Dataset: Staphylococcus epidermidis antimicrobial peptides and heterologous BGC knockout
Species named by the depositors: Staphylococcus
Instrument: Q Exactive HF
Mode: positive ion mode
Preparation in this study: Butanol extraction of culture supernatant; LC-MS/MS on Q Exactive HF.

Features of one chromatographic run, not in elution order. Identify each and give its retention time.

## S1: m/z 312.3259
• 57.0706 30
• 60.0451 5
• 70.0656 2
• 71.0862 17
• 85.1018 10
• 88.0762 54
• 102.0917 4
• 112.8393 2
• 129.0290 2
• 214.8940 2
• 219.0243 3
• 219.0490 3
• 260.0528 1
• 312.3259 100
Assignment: Ion C20H42NO+, likely [M+H]+ of C20H41NO; structure open. Confidence 0.95. Elutes at 6.1 min.
Fragment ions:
312.3259 C20H42NO+ precursor
102.0917 C5H12NO+
88.0762 C4H10NO+
85.1018 C6H13+
71.0862 C5H11+
60.0451 C2H6NO+
57.0706 C4H9+
Chance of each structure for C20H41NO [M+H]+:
N-hexadecylbutanamide, CCCCCCCCCCCCCCCCNC(=O)CCC, p=35%
N-hexadecyl-2-methylpropanamide, CCCCCCCCCCCCCCCCNC(=O)C(C)C, p=4%
not listed, p=61%

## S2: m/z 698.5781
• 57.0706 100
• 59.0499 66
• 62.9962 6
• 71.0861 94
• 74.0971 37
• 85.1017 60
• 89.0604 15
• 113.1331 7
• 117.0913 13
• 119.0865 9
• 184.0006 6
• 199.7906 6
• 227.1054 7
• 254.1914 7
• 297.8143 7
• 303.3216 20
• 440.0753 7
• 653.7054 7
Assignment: Ion formula C37H80NO10+; adduct and structure open. Likely class: Organooxygen compounds. Confidence 0.97. Elutes at 6.1 min.
Fragment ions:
254.1914 C18H24N+
119.0865 C9H11+
117.0913 C6H13O2+
113.1331 C8H17+
85.1017 C6H13+
71.0861 C5H11+
59.0499 C3H7O+
57.0706 C4H9+

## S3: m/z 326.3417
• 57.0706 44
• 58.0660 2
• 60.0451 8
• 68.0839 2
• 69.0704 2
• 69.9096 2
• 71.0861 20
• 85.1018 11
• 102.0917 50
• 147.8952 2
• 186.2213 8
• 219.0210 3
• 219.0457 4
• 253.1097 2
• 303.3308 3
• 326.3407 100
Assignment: Ion C21H44NO+, likely [M+H]+ of C21H43NO; structure open. Confidence 0.93. Elutes at 6.1 min.
Fragment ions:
326.3407 C21H44NO+ precursor
186.2213 C12H28N+
102.0917 C5H12NO+
85.1018 C6H13+
71.0861 C5H11+
60.0451 C2H6NO+
57.0706 C4H9+
Chance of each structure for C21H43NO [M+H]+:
CCCCCCCCCCCCCCCCNC(=O)CC(C)C (in silico), p=11%
not listed, p=89%

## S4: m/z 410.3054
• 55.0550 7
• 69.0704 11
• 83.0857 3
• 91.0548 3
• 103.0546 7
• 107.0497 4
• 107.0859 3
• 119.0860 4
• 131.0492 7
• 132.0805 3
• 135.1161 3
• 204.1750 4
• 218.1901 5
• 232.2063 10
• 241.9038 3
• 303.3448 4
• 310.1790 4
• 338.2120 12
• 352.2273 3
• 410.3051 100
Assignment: Ion formula C27H40NO2+; adduct and structure open. Confidence 0.97. Elutes at 6.0 min.
Fragment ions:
410.3051 C27H40NO2+ precursor
352.2273 C23H30NO2+
338.2120 C22H28NO2+
232.2063 C16H26N+
218.1901 C15H24N+
204.1750 C14H22N+
132.0805 C9H10N+
131.0492 C9H7O+
119.0860 C9H11+
107.0859 C8H11+
107.0497 C7H7O+
103.0546 C8H7+
91.0548 C7H7+
83.0857 C6H11+
69.0704 C5H9+
55.0550 C4H7+

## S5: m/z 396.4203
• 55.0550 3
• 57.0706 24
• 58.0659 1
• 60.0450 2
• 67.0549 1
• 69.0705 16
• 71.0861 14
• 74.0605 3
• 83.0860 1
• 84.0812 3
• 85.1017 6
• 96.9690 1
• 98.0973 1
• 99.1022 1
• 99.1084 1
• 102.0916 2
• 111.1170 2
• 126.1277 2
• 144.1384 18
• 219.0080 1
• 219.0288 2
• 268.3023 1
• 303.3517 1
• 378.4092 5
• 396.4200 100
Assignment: Ion formula C26H54NO+; adduct and structure open. Confidence 0.99. Elutes at 7.3 min.
Fragment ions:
396.4200 C26H54NO+ precursor
144.1384 C8H18NO+
126.1277 C8H16N+
111.1170 C8H15+
102.0916 C5H12NO+
98.0973 C6H12N+
85.1017 C6H13+
84.0812 C5H10N+
74.0605 C3H8NO+
71.0861 C5H11+
69.0705 C5H9+
67.0549 C5H7+
60.0450 C2H6NO+
58.0659 C3H8N+
57.0706 C4H9+
55.0550 C4H7+

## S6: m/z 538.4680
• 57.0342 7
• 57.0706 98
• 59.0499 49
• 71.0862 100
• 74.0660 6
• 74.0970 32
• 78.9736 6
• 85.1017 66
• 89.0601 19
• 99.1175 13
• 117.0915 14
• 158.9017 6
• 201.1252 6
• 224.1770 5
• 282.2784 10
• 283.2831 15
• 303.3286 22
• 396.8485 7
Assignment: Ion formula C29H64NO7+; adduct and structure open. Likely class: Organooxygen compounds. Confidence 0.94. Elutes at 5.9 min.
Fragment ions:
117.0915 C6H13O2+
99.1175 C7H15+
85.1017 C6H13+
71.0862 C5H11+
59.0499 C3H7O+
57.0706 C4H9+
57.0342 C3H5O+

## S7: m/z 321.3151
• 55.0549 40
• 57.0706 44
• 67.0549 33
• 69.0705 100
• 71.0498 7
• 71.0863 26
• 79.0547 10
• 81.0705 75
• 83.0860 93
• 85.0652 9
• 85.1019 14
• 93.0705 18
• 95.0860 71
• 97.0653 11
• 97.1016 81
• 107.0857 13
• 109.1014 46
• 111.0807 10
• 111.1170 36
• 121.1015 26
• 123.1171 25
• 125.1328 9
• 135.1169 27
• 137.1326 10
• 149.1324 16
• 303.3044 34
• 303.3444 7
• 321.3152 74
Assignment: Ion formula C22H41O+; adduct and structure open. Likely class: Fatty Acyls. Confidence 1.00. Elutes at 6.1 min.
Fragment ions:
321.3152 C22H41O+ precursor
149.1324 C11H17+
137.1326 C10H17+
135.1169 C10H15+
125.1328 C9H17+
123.1171 C9H15+
121.1015 C9H13+
111.1170 C8H15+
111.0807 C7H11O+
109.1014 C8H13+
107.0857 C8H11+
97.1016 C7H13+
97.0653 C6H9O+
95.0860 C7H11+
93.0705 C7H9+
85.1019 C6H13+
85.0652 C5H9O+
83.0860 C6H11+
81.0705 C6H9+
79.0547 C6H7+
71.0863 C5H11+
71.0498 C4H7O+
69.0705 C5H9+
67.0549 C5H7+
57.0706 C4H9+
55.0549 C4H7+

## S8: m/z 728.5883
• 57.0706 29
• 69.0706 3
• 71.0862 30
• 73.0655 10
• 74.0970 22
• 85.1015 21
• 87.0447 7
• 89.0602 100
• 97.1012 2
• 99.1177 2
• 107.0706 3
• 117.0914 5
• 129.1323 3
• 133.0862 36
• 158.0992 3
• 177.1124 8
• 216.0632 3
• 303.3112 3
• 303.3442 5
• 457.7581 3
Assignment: Ion formula C38H82NO11+; adduct and structure open. Confidence 0.94. Elutes at 6.1 min.
Fragment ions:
117.0914 C6H13O2+
87.0447 C4H7O2+
85.1015 C6H13+
73.0655 C4H9O+
71.0862 C5H11+
57.0706 C4H9+

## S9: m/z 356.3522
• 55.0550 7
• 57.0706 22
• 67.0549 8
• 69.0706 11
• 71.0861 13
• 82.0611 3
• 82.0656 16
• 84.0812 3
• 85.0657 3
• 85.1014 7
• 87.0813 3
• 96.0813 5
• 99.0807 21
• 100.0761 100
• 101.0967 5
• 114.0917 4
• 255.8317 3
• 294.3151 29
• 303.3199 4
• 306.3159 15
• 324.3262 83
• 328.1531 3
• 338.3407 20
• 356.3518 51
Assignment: Ion C22H46NO2+, likely [M+H]+ of C22H45NO2; structure open. Confidence 0.93. Elutes at 5.9 min.
Fragment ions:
356.3518 C22H46NO2+ precursor
324.3262 C21H42NO+
306.3159 C21H40N+
114.0917 C6H12NO+
101.0967 C6H13O+
100.0761 C5H10NO+
99.0807 C6H11O+
96.0813 C6H10N+
85.1014 C6H13+
82.0656 C5H8N+
71.0861 C5H11+
69.0706 C5H9+
67.0549 C5H7+
57.0706 C4H9+
55.0550 C4H7+
